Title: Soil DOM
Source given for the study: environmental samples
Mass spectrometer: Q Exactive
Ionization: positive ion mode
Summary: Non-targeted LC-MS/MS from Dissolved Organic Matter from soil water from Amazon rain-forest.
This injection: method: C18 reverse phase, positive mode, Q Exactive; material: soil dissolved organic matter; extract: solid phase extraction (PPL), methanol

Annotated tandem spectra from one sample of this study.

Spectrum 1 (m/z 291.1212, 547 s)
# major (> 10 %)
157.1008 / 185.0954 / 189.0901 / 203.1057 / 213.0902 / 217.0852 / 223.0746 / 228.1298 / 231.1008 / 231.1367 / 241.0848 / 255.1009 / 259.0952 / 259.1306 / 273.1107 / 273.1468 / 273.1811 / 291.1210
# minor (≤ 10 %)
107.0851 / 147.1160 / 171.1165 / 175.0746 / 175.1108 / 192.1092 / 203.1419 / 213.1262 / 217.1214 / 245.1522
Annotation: Composition C16H19O5+; not identified further. Estimated probability 1.00.
Assigned peaks: m/z 107.0851 C8H11+; m/z 147.1160 C11H15+; m/z 157.1008 C12H13+; m/z 171.1165 C13H15+; m/z 175.0746 C11H11O2+; m/z 175.1108 C12H15O+; m/z 185.0954 C13H13O+; m/z 189.0901 C12H13O2+; m/z 203.1057 C13H15O2+ (C3H4O3 lost); m/z 203.1419 C14H19O+ (C2O4 lost); m/z 213.0902 C14H13O2+ (C2H6O3 lost); m/z 213.1262 C15H17O+ (CH2O4 lost); m/z 217.0852 C13H13O3+ (C3H6O2 lost); m/z 217.1214 C14H17O2+ (C2H2O3 lost); m/z 223.0746 C15H11O2+ (CH8O3 lost); m/z 231.1008 C14H15O3+ (C2H4O2 lost); m/z 241.0848 C15H13O3+ (CH6O2 lost); m/z 255.1009 C16H15O3+ (2 H2O lost); m/z 259.0952 C15H15O4+ (CH4O lost); m/z 273.1107 C16H17O4+ (H2O lost); m/z 291.1210 precursor

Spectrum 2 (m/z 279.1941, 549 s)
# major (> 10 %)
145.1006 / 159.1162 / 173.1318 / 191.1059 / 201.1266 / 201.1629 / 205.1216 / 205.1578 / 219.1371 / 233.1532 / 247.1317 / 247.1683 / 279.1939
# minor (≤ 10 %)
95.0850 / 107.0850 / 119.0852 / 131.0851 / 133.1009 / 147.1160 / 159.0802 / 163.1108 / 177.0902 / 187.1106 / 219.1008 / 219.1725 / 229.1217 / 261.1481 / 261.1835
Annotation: Composition C17H27O3+; not identified further. Estimated probability 1.00.
Assigned peaks: m/z 95.0850 C7H11+; m/z 107.0850 C8H11+; m/z 119.0852 C9H11+; m/z 131.0851 C10H11+; m/z 133.1009 C10H13+; m/z 145.1006 C11H13+; m/z 147.1160 C11H15+; m/z 159.1162 C12H15+; m/z 163.1108 C11H15O+; m/z 173.1318 C13H17+; m/z 177.0902 C11H13O2+; m/z 191.1059 C12H15O2+ (C5H12O lost); m/z 201.1266 C14H17O+ (C3H10O2 lost); m/z 201.1629 C15H21+ (C2H6O3 lost); m/z 205.1216 C13H17O2+ (C4H10O lost); m/z 205.1578 C14H21O+ (C3H6O2 lost); m/z 219.1371 C14H19O2+ (C3H8O lost); m/z 219.1725 C15H23O+ (C2H4O2 lost); m/z 233.1532 C15H21O2+ (C2H6O lost); m/z 247.1683 C16H23O2+ (CH4O lost); m/z 261.1835 C17H25O2+ (H2O lost); m/z 279.1939 precursor

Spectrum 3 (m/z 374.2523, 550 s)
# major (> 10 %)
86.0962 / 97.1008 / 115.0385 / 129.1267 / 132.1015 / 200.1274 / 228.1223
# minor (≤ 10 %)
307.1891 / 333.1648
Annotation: C19H36NO6+; most likely C19H35NO6 as [M+H]+. No structure assigned. Class: Carboxylic acids and derivatives. Estimated probability 0.98.
Assigned peaks: m/z 86.0962 C5H12N+; m/z 97.1008 C7H13+; m/z 115.0385 C5H7O3+; m/z 129.1267 C8H17O+; m/z 132.1015 C6H14NO2+; m/z 200.1274 C10H18NO3+; m/z 228.1223 C11H18NO4+

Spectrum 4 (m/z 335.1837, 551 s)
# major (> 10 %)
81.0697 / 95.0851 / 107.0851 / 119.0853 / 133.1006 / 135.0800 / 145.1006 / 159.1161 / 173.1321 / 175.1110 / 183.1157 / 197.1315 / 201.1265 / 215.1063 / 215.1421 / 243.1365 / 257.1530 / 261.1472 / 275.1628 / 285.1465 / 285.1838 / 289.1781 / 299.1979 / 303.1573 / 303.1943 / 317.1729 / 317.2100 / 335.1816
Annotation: No confident match or formula.

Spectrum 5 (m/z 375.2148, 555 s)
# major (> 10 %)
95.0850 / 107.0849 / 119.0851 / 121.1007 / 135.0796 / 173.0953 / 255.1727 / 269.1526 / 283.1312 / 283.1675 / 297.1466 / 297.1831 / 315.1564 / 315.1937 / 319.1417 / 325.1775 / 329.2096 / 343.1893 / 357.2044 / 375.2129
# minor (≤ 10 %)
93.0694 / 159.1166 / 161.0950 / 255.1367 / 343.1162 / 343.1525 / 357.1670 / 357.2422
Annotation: Composition C22H31O5+; not identified further. Estimated probability 1.00.
Assigned peaks: m/z 93.0694 C7H9+; m/z 95.0850 C7H11+; m/z 107.0849 C8H11+; m/z 119.0851 C9H11+; m/z 121.1007 C9H13+; m/z 135.0796 C9H11O+; m/z 159.1166 C12H15+; m/z 161.0950 C11H13O+; m/z 173.0953 C12H13O+; m/z 255.1367 C17H19O2+; m/z 255.1727 C18H23O+; m/z 269.1526 C18H21O2+; m/z 283.1675 C19H23O2+ (C3H8O3 lost); m/z 297.1466 C19H21O3+ (C3H10O2 lost); m/z 297.1831 C20H25O2+ (C2H6O3 lost); m/z 315.1937 C20H27O3+ (C2H4O2 lost); m/z 325.1775 C21H25O3+ (CH6O2 lost); m/z 329.2096 C21H29O3+ (CH2O2 lost); m/z 343.1893 C21H27O4+ (CH4O lost); m/z 357.2044 C22H29O4+ (H2O lost); m/z 375.2129 precursor

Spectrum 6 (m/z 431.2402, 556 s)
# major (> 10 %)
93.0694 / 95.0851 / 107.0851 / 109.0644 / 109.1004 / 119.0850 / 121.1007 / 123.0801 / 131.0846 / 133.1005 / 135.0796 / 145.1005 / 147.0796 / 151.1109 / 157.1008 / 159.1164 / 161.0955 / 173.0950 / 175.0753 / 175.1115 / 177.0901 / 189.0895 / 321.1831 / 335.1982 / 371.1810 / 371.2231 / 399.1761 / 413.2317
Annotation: Composition C25H35O6+; not identified further. Estimated probability 0.98.
Assigned peaks: m/z 93.0694 C7H9+; m/z 95.0851 C7H11+; m/z 107.0851 C8H11+; m/z 109.0644 C7H9O+; m/z 109.1004 C8H13+; m/z 119.0850 C9H11+; m/z 121.1007 C9H13+; m/z 123.0801 C8H11O+; m/z 131.0846 C10H11+; m/z 133.1005 C10H13+; m/z 135.0796 C9H11O+; m/z 145.1005 C11H13+; m/z 147.0796 C10H11O+; m/z 151.1109 C10H15O+; m/z 157.1008 C12H13+; m/z 159.1164 C12H15+; m/z 161.0955 C11H13O+; m/z 173.0950 C12H13O+; m/z 175.0753 C11H11O2+; m/z 175.1115 C12H15O+; m/z 177.0901 C11H13O2+; m/z 189.0895 C12H13O2+; m/z 321.1831 C22H25O2+; m/z 335.1982 C23H27O2+ (C2H8O4 lost); m/z 413.2317 C25H33O5+ (H2O lost)

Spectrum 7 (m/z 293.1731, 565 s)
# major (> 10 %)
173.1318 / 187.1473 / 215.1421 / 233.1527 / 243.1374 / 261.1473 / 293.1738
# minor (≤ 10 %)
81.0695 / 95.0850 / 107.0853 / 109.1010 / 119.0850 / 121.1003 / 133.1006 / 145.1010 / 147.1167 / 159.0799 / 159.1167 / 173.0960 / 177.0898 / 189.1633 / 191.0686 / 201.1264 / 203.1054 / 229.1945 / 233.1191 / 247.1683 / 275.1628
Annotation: Composition C17H25O4+; not identified further. Estimated probability 1.00.
Assigned peaks: m/z 81.0695 C6H9+; m/z 95.0850 C7H11+; m/z 107.0853 C8H11+; m/z 109.1010 C8H13+; m/z 119.0850 C9H11+; m/z 121.1003 C9H13+; m/z 133.1006 C10H13+; m/z 145.1010 C11H13+; m/z 147.1167 C11H15+; m/z 159.0799 C11H11O+; m/z 159.1167 C12H15+; m/z 173.0960 C12H13O+; m/z 173.1318 C13H17+; m/z 177.0898 C11H13O2+; m/z 187.1473 C14H19+; m/z 189.1633 C14H21+; m/z 191.0686 C11H11O3+; m/z 201.1264 C14H17O+ (C3H8O3 lost); m/z 203.1054 C13H15O2+ (C4H10O2 lost); m/z 215.1421 C15H19O+ (C2H6O3 lost); m/z 233.1527 C15H21O2+ (C2H4O2 lost); m/z 243.1374 C16H19O2+ (CH6O2 lost); m/z 247.1683 C16H23O2+ (CH2O2 lost); m/z 261.1473 C16H21O3+ (CH4O lost); m/z 275.1628 C17H23O3+ (H2O lost); m/z 293.1738 precursor

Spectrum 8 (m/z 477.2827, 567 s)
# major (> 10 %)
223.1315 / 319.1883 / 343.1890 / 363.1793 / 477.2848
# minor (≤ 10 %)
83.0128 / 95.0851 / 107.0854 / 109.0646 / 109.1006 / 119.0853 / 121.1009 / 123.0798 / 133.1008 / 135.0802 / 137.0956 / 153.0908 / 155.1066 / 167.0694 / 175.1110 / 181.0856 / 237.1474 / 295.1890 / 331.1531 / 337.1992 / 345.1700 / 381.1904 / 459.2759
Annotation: Composition C27H41O7+; not identified further. Estimated probability 0.96.
Assigned peaks: m/z 83.0128 C4H3O2+; m/z 95.0851 C7H11+; m/z 107.0854 C8H11+; m/z 109.0646 C7H9O+; m/z 109.1006 C8H13+; m/z 119.0853 C9H11+; m/z 121.1009 C9H13+; m/z 123.0798 C8H11O+; m/z 133.1008 C10H13+; m/z 135.0802 C9H11O+; m/z 137.0956 C9H13O+; m/z 153.0908 C9H13O2+; m/z 155.1066 C9H15O2+; m/z 167.0694 C9H11O3+; m/z 175.1110 C12H15O+; m/z 181.0856 C10H13O3+; m/z 223.1315 C13H19O3+; m/z 237.1474 C14H21O3+; m/z 295.1890 C17H27O4+; m/z 319.1883 C19H27O4+; m/z 331.1531 C19H23O5+; m/z 337.1992 C19H29O5+; m/z 343.1890 C21H27O4+; m/z 363.1793 C20H27O6+; m/z 381.1904 C20H29O7+ (C7H12 lost); m/z 477.2848 precursor

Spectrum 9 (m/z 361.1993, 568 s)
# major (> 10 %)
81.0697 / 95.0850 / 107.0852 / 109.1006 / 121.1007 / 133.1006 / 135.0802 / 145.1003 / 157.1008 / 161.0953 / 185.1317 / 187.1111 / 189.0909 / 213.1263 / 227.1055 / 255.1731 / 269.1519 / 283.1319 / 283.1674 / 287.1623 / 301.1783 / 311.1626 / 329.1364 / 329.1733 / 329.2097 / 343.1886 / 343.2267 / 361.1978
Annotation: Composition C21H29O5+; not identified further. Estimated probability 0.99.
Assigned peaks: m/z 81.0697 C6H9+; m/z 95.0850 C7H11+; m/z 107.0852 C8H11+; m/z 109.1006 C8H13+; m/z 121.1007 C9H13+; m/z 133.1006 C10H13+; m/z 135.0802 C9H11O+; m/z 145.1003 C11H13+; m/z 157.1008 C12H13+; m/z 161.0953 C11H13O+; m/z 185.1317 C14H17+; m/z 187.1111 C13H15O+; m/z 189.0909 C12H13O2+; m/z 213.1263 C15H17O+; m/z 227.1055 C15H15O2+; m/z 255.1731 C18H23O+; m/z 269.1519 C18H21O2+ (C3H8O3 lost); m/z 283.1319 C18H19O3+ (C3H10O2 lost); m/z 283.1674 C19H23O2+ (C2H6O3 lost); m/z 287.1623 C18H23O3+ (C3H6O2 lost); m/z 301.1783 C19H25O3+ (C2H4O2 lost); m/z 311.1626 C20H23O3+ (CH6O2 lost); m/z 329.1733 C20H25O4+ (CH4O lost); m/z 343.1886 C21H27O4+ (H2O lost); m/z 361.1978 precursor

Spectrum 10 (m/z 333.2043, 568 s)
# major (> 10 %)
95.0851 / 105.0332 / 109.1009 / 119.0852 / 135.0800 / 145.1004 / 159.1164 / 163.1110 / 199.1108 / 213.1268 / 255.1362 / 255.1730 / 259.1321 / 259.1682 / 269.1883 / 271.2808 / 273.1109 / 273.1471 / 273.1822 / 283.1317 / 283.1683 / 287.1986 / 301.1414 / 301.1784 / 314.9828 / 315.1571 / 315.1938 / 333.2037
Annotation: Composition C20H29O4+; not identified further. Estimated probability 0.99.
Assigned peaks: m/z 95.0851 C7H11+; m/z 105.0332 C7H5O+; m/z 109.1009 C8H13+; m/z 119.0852 C9H11+; m/z 135.0800 C9H11O+; m/z 145.1004 C11H13+; m/z 159.1164 C12H15+; m/z 163.1110 C11H15O+; m/z 199.1108 C14H15O+; m/z 213.1268 C15H17O+; m/z 255.1362 C17H19O2+ (C3H10O2 lost); m/z 255.1730 C18H23O+ (C2H6O3 lost); m/z 259.1321 C16H19O3+ (C4H10O lost); m/z 259.1682 C17H23O2+ (C3H6O2 lost); m/z 269.1883 C19H25O+ (CH2O2 + H2O lost); m/z 273.1471 C17H21O3+ (C3H8O lost); m/z 283.1683 C19H23O2+ (CH6O2 lost); m/z 287.1986 C19H27O2+ (CH2O2 lost); m/z 301.1784 C19H25O3+ (CH4O lost); m/z 315.1938 C20H27O3+ (H2O lost); m/z 333.2037 precursor

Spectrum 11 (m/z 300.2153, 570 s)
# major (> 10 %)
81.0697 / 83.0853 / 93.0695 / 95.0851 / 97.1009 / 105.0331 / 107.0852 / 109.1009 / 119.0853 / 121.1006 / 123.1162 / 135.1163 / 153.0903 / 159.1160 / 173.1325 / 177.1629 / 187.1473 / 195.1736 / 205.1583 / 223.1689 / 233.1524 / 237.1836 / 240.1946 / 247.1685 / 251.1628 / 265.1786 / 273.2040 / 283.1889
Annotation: Composition C16H30NO4+; not identified further. Estimated probability 1.00.
Assigned peaks: m/z 81.0697 C6H9+; m/z 83.0853 C6H11+; m/z 93.0695 C7H9+; m/z 95.0851 C7H11+; m/z 97.1009 C7H13+; m/z 105.0331 C7H5O+; m/z 107.0852 C8H11+; m/z 109.1009 C8H13+; m/z 119.0853 C9H11+; m/z 121.1006 C9H13+; m/z 123.1162 C9H15+; m/z 135.1163 C10H15+; m/z 153.0903 C9H13O2+; m/z 159.1160 C12H15+; m/z 173.1325 C13H17+; m/z 177.1629 C13H21+; m/z 187.1473 C14H19+; m/z 195.1736 C13H23O+; m/z 205.1583 C14H21O+ (C2H9NO3 lost); m/z 223.1689 C14H23O2+ (C2H7NO2 lost); m/z 233.1524 C15H21O2+ (CH9NO2 lost); m/z 237.1836 C15H25O2+ (CH5NO2 lost); m/z 240.1946 C14H26NO2+ (C2H4O2 lost); m/z 247.1685 C16H23O2+ (2 H2O + NH3 lost); m/z 251.1628 C15H23O3+ (CH7NO lost); m/z 265.1786 C16H25O3+ (H2O + NH3 lost); m/z 273.2040 C15H29O4+ (HCN lost); m/z 283.1889 C16H27O4+ (NH3 lost)

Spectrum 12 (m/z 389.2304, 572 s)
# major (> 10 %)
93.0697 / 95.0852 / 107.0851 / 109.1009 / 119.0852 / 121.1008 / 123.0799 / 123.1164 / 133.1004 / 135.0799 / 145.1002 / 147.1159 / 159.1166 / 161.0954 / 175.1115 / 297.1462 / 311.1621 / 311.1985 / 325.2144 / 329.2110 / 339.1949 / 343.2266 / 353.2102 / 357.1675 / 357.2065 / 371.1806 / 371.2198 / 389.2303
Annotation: Composition C23H33O5+; not identified further. Estimated probability 0.99.
Assigned peaks: m/z 93.0697 C7H9+; m/z 95.0852 C7H11+; m/z 107.0851 C8H11+; m/z 109.1009 C8H13+; m/z 119.0852 C9H11+; m/z 121.1008 C9H13+; m/z 123.0799 C8H11O+; m/z 123.1164 C9H15+; m/z 133.1004 C10H13+; m/z 135.0799 C9H11O+; m/z 145.1002 C11H13+; m/z 147.1159 C11H15+; m/z 159.1166 C12H15+; m/z 161.0954 C11H13O+; m/z 175.1115 C12H15O+; m/z 311.1621 C20H23O3+ (C3H10O2 lost); m/z 311.1985 C21H27O2+ (C2H6O3 lost); m/z 325.2144 C22H29O2+ (CH2O2 + H2O lost); m/z 339.1949 C22H27O3+ (CH6O2 lost); m/z 353.2102 C23H29O3+ (2 H2O lost); m/z 371.2198 C23H31O4+ (H2O lost); m/z 389.2303 precursor
